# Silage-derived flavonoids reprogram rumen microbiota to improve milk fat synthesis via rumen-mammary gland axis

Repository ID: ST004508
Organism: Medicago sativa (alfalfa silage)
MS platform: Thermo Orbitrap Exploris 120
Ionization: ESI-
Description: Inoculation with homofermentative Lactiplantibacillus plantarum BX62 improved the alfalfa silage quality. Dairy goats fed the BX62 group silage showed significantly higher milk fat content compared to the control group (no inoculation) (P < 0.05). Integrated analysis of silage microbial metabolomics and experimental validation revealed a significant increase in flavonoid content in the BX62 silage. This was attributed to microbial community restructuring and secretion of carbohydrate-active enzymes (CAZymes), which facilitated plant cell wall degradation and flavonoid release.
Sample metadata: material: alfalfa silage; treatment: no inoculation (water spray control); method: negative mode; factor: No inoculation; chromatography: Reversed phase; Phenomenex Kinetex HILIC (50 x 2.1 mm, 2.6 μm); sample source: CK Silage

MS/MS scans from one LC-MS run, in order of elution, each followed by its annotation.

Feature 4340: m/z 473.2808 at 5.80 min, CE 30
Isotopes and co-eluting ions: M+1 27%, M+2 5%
msms = {473.2807: (100, "C28H42O4P- precursor"), 62.9639: 3, 409.3093: 1, 205.1595: (1, "C14H21O-")}
Call: Ion formula C28H42O4P-; adduct and structure open.

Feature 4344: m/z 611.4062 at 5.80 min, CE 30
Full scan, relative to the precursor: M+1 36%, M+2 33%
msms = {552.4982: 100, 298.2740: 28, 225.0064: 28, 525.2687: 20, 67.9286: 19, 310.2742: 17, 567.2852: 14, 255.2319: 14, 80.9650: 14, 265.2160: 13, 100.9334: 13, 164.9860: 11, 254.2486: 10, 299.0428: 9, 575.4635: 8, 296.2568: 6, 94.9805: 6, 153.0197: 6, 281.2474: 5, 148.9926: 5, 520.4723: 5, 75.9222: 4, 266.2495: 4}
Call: Unknown.

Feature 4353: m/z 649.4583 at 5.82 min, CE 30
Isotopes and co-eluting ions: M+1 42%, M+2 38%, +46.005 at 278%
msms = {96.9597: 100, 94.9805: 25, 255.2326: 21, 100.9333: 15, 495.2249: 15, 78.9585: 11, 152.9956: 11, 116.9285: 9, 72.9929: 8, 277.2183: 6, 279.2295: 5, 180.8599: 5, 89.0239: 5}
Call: No confident match or formula.

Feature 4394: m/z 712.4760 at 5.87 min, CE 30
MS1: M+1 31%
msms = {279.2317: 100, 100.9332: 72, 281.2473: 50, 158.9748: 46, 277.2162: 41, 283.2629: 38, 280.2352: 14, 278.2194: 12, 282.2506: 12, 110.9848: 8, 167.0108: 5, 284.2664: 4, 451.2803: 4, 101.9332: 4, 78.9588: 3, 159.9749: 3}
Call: Not annotated.

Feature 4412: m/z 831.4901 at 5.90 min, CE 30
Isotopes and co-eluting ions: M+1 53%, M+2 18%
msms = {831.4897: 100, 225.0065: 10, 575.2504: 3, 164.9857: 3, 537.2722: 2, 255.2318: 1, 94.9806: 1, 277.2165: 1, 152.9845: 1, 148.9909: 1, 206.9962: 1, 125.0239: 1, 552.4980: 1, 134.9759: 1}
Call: Unassigned.

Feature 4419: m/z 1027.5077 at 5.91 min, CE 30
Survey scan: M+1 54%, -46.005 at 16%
msms = {983.5169: (100, "C50H79O19- (CO2 lost)"), 984.5192: 30, 113.0240: 3, 941.5076: 3, 982.5173: 3}
Call: Ion formula C51H79O21-; adduct and structure open. Class: Prenol lipids.

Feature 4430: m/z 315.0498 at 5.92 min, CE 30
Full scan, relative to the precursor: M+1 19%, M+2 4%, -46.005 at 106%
msms = {300.0262: (100, "C15H8O7-•"), 315.0498: (79, "C16H11O7- precursor"), 301.0299: 11, 272.0323: 3, 253.2168: 2, 165.9898: 2, 269.2473: 2}
Call: Ion formula C16H11O7-; adduct and structure open.
